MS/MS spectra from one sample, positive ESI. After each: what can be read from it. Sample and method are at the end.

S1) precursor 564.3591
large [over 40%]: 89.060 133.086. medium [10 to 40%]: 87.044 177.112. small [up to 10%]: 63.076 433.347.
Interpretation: C24H50O13, seen as [M+NH4]+; assigned to dodecaethylene glycol, OCCOCCOCCOCCOCCOCCOCCOCCOCCOCCOCCOCCO. Likely class: Organooxygen compounds. Estimated probability 0.96. RT 3.0 min.
Fragment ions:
177.112: C8H17O4+ from *CCOCCOCCOCCO
133.086: C6H13O3+ from *CCOCCOCCO
89.060: C4H9O2+ from *CCOCCO
87.044: C4H7O2+
Chance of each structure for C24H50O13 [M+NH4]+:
dodecaethylene glycol, OCCOCCOCCOCCOCCOCCOCCOCCOCCOCCOCCOCCO (0.96)
other (0.04)

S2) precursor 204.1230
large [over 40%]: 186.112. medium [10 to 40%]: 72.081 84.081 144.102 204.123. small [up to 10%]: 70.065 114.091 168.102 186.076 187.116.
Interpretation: Level 3: related to the [M+H]+ ion of a known compound, CCCNC(C=O)C(O)C(O)C(O)CO, with -H2O (-18.0106 Da). Ion formula C9H18NO4+. The scaffold is a hypothesis. RT 0.3 min.
Fragment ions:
204.123: C9H18NO4+ precursor
186.112: C9H16NO3+
168.102: C9H14NO2+
144.102: C7H14NO2+
114.091: C6H12NO+
84.081: C5H10N+
72.081: C4H10N+

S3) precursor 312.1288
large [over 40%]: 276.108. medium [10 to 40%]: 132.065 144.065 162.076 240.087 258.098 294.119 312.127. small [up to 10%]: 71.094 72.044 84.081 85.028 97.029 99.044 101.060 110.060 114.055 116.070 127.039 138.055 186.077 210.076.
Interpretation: Ion C11H22NO9+, likely [M+H]+ of C11H21NO9; structure open. Estimated probability 0.96. RT 0.4 min.
Fragment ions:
312.127: C11H22NO9+ precursor
294.119: C11H20NO8+
276.108: C11H18NO7+
240.087: C11H14NO5+
210.076: C10H12NO4+
162.076: C6H12NO4+
144.065: C6H10NO3+
138.055: C7H8NO2+
132.065: C5H10NO3+
127.039: C6H7O3+
116.070: C5H10NO2+
114.055: C5H8NO2+
110.060: C6H8NO+
101.060: C5H9O2+
99.044: C5H7O2+
97.029: C5H5O2+
85.028: C4H5O2+
84.081: C5H10N+
72.044: C3H6NO+

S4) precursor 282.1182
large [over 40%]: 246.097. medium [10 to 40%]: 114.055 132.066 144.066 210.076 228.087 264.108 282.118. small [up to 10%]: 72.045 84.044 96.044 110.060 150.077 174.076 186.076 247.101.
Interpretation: Ion C10H20NO8+, likely [M+H]+ of C10H19NO8; structure open. Estimated probability 0.98. RT 0.3 min.
Fragment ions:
282.118: C10H20NO8+ precursor
264.108: C10H18NO7+
246.097: C10H16NO6+
228.087: C10H14NO5+
210.076: C10H12NO4+
186.076: C8H12NO4+
174.076: C7H12NO4+
150.077: C5H12NO4+
144.066: C6H10NO3+
132.066: C5H10NO3+
114.055: C5H8NO2+
110.060: C6H8NO+
96.044: C5H6NO+
84.044: C4H6NO+
72.045: C3H6NO+

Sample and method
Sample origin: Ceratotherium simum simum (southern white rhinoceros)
MS platform: Q Exactive
Study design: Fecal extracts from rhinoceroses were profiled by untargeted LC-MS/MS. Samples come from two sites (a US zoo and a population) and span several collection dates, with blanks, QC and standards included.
Latitude and longitude as deposited: 32.88 N, 117.23 W
Sex: female
Health: healthy
Extract: methanol-water (1:1)
Setting: zoo
Material: feces
Method: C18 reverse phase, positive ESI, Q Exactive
Data set: SD Zoo - Rhino fecal samples 2019
Keywords: Rhino, fecal
Accession: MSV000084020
